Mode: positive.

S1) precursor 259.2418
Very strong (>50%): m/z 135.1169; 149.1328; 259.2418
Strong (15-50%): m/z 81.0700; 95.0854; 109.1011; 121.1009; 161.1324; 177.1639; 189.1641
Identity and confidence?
The ion is C19H31+. (p = 1.00). Retention 7.9 min.
Peak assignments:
- 81.0700: C6H9+
- 95.0854: C7H11+
- 109.1011: C8H13+
- 121.1009: C9H13+
- 135.1169: C10H15+
- 149.1328: C11H17+
- 161.1324: C12H17+ loss of C7H14
- 177.1639: C13H21+ loss of C6H10
- 189.1641: C14H21+ loss of C5H10
- 259.2418: precursor

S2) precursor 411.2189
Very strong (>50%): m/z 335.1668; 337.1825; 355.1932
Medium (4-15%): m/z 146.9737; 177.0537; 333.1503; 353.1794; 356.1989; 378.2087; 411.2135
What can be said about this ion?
Unknown. Retention 7.9 min.

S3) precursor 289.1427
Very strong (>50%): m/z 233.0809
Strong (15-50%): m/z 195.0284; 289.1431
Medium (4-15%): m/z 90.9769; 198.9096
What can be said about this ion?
The ion is C17H21O4+. (p = 0.93). Retention 8.1 min.
Peak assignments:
- 233.0809: C13H13O4+ loss of C4H8
- 289.1431: precursor
Structure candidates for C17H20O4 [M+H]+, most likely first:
- CCCc1cc(=O)oc2cc(O)c3c(c12)OC(C)(C)CC3 (12%)
- 2,6-dimethoxy-5-methyl-3-(3-methylbut-2-enyl)chromen-4-one, COc1ccc2oc(OC)c(CC=C(C)C)c(=O)c2c1C (5%)
- CCc1cc(=O)oc2c3c(cc(OC)c12)OC(C)(C)CC3 (5%)
- not listed (78%)

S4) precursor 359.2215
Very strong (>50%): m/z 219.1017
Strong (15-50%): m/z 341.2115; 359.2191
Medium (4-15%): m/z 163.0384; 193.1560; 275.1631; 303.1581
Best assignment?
The ion is C22H31O4+. (p = 1.00). Retention 8.2 min.
Peak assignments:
- 163.0384: C9H7O3+
- 219.1017: C13H15O3+
- 275.1631: C17H23O3+ loss of C5H8O
- 303.1581: C18H23O4+ loss of C4H8
- 341.2115: C22H29O3+ loss of H2O
- 359.2191: precursor

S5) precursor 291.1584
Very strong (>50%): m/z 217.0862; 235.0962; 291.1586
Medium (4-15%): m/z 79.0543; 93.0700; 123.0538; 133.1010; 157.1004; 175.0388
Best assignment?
C17H23O4+; most likely C17H22O4 as [M+H]+. No structure assigned. (p = 0.88). Retention 8.2 min.
Peak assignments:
- 79.0543: C6H7+
- 93.0700: C7H9+
- 133.1010: C10H13+
- 157.1004: C12H13+
- 175.0388: C10H7O3+
- 217.0862: C13H13O3+ loss of C4H10O
- 235.0962: C13H15O4+ loss of C4H8
- 291.1586: precursor

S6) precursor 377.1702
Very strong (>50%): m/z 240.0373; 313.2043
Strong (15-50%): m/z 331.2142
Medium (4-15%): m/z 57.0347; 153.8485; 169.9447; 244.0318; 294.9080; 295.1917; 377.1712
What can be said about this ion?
Unassigned. Retention 8.3 min.

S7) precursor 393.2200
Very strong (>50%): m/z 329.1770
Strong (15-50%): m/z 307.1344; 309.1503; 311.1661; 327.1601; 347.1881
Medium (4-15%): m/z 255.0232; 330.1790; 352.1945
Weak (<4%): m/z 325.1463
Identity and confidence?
No annotation. Retention 8.3 min.

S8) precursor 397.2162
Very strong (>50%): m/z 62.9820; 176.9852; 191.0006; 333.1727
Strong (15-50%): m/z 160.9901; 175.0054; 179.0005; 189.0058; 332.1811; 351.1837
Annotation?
Not annotated. Retention 8.3 min.

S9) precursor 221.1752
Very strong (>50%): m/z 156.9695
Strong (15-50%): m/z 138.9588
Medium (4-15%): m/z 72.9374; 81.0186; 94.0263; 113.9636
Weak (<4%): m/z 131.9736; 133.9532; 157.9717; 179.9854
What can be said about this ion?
Not annotated. Retention 8.3 min.

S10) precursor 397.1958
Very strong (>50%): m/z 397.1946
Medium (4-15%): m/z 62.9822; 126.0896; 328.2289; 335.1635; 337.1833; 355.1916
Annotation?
Not annotated. Retention 8.4 min.

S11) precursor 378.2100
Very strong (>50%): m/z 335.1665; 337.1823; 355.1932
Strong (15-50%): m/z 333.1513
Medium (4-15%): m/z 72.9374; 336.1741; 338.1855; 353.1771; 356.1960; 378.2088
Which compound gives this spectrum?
Unassigned. Retention 8.4 min.

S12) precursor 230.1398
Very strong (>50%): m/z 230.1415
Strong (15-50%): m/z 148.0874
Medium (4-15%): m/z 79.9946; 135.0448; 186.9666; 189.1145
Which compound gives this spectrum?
Not annotated. Retention 8.4 min.

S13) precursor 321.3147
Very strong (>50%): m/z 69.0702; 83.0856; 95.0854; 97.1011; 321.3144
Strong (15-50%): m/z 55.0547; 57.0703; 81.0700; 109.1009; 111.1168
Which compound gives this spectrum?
The ion is C22H41O+. Class: Fatty Acyls. (p = 1.00). Retention 9.1 min.
Peak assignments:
- 55.0547: C4H7+
- 57.0703: C4H9+
- 69.0702: C5H9+
- 81.0700: C6H9+
- 83.0856: C6H11+
- 95.0854: C7H11+
- 97.1011: C7H13+
- 109.1009: C8H13+
- 111.1168: C8H15+
- 321.3144: precursor

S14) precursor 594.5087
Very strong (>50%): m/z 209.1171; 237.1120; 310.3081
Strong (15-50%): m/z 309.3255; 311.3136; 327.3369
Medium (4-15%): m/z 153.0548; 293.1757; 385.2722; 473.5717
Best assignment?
Unknown. Retention 10.4 min.

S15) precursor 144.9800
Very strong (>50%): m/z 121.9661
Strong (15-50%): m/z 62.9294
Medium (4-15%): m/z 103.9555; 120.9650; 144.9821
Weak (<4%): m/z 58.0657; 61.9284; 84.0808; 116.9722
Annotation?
No confident match or formula. Retention 10.9 min.

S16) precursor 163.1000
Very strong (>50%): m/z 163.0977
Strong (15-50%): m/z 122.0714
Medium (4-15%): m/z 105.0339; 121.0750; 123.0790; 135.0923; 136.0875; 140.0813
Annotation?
The ion is C8H11N4+. (p = 0.92). Retention 11.3 min.
Peak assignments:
- 121.0750: C7H9N2+ loss of CH2N2
- 122.0714: C6H8N3+ loss of C2H3N
- 123.0790: C6H9N3+•
- 136.0875: C7H10N3+ loss of HCN
- 163.0977: precursor

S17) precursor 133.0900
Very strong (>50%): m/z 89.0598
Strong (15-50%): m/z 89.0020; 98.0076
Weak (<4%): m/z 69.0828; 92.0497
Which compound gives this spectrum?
Unassigned. Retention 11.7 min.

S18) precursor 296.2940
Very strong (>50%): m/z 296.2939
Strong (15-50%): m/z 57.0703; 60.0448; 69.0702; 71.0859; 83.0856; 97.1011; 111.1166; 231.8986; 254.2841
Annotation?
The ion is C19H38NO+. (p = 1.00). Retention 11.8 min.
Peak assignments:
- 57.0703: C4H9+
- 60.0448: C2H6NO+
- 69.0702: C5H9+
- 71.0859: C5H11+
- 83.0856: C6H11+
- 97.1011: C7H13+
- 111.1166: C8H15+
- 254.2841: C17H36N+ loss of C2H2O
- 296.2939: precursor

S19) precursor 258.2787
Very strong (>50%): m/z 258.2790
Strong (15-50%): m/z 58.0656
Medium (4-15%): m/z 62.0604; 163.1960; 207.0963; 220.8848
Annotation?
The ion is C16H36NO+. (p = 0.99). Retention 11.9 min.
Peak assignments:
- 58.0656: C3H8N+
- 62.0604: C2H8NO+
- 258.2790: precursor

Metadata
Source given for the study: C57BL/6N
MS platform: Q Exactive
Sample: extract: methanol-water (1:1); time: pre sleep deprivation; material: control food; latitude and longitude as deposited: 42.06 N, 87.67 W; method: C18 reverse phase, positive mode, Q Exactive
Study: ONR Primary - Stool
